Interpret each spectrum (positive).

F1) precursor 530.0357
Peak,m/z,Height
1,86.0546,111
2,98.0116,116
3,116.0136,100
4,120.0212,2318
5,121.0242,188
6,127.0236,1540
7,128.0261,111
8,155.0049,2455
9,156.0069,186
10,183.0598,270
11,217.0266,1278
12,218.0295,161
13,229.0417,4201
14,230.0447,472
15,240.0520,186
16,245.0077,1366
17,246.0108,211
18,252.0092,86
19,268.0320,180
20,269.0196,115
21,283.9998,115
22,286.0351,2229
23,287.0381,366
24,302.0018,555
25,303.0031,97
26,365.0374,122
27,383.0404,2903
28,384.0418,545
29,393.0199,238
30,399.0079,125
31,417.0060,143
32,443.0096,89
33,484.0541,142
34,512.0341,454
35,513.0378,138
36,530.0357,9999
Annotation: No confident match or formula. tR 2.6 min.

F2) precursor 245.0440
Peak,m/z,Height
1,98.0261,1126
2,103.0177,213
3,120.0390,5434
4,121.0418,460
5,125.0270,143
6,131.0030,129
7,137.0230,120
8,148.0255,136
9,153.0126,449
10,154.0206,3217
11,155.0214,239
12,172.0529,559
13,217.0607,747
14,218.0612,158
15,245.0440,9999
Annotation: Unassigned. tR 2.6 min.

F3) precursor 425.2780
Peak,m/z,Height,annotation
1,86.0968,2937,C5H12N+
2,98.0602,554,C5H8NO+
3,116.0710,3515,C5H10NO2+
4,120.0816,1111,C8H10N+
5,136.0761,824,C8H10NO+
6,169.1342,4111,C9H17N2O+
7,170.1379,313,
8,171.1501,635,C9H19N2O+
9,183.1499,3242,C10H19N2O+
10,184.1537,354,
11,195.1152,619,
12,197.1292,3564,C10H17N2O2+
13,198.1304,372,
14,199.1443,1515,C10H19N2O2+
15,211.1451,9779,C11H19N2O2+
16,212.1476,1173,
17,213.0894,410,
18,213.1596,617,C11H21N2O2+
19,215.1406,3964,C10H19N2O3+
20,216.1413,304,
21,229.1578,1067,C16H21O+
22,230.1165,365,
23,233.1319,534,C18H17+
24,244.1324,316,
25,244.1673,376,
26,261.1276,448,
27,263.1395,2590,C14H19N2O3+
28,264.1467,489,
29,282.2182,966,C15H28N3O2+
30,310.2137,9999,C16H28N3O3+
31,311.2179,1131,
32,312.1925,2964,C15H26N3O4+
33,312.2268,725,C16H30N3O3+
34,313.2012,380,
35,328.2242,613,C16H30N3O4+ loss of C5H7NO
36,425.2783,9306,C21H37N4O5+ (precursor)
Annotation: Likely formula C21H36N4O5 ([M+H]+, ion C21H37N4O5+). tR 2.5 min.
Possible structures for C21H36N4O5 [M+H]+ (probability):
  CC(C)CC(N)C(=O)N1CCCC1C(=O)NC(C(=O)N1CCCC1C(=O)O)C(C)C (in silico), p=0.14
  CCC(C)C(N)C(=O)N1CCCC1C(=O)NC(C(=O)N1CCCC1C(=O)O)C(C)C (in silico), p=0.04
  not listed, p=0.82

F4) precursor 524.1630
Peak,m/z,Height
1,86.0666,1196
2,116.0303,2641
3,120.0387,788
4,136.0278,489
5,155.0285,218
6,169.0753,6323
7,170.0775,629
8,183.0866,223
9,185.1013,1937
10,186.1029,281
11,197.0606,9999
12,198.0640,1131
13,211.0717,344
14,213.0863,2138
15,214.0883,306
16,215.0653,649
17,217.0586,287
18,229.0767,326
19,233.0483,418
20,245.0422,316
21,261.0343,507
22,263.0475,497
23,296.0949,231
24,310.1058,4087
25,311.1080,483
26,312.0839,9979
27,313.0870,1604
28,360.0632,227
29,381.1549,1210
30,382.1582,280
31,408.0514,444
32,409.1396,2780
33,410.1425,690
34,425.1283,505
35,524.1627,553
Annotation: Unknown. tR 2.6 min.

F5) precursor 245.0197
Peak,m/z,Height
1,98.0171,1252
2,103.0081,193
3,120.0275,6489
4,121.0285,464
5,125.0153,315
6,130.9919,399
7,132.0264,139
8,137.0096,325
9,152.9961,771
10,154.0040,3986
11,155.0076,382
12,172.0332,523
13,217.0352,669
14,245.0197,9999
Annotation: Not annotated. tR 2.6 min.

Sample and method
Study organism: Homo sapiens
Acquired on: maXis
Material: culture supernatant
Setting: anaerobic
Method: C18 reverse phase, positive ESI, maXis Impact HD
Extract: SPE, 100% methanol elution
Medium: tryptic soy broth
Strain: Actinomyces graevenitzii C83
Data set: HMP cultures full set
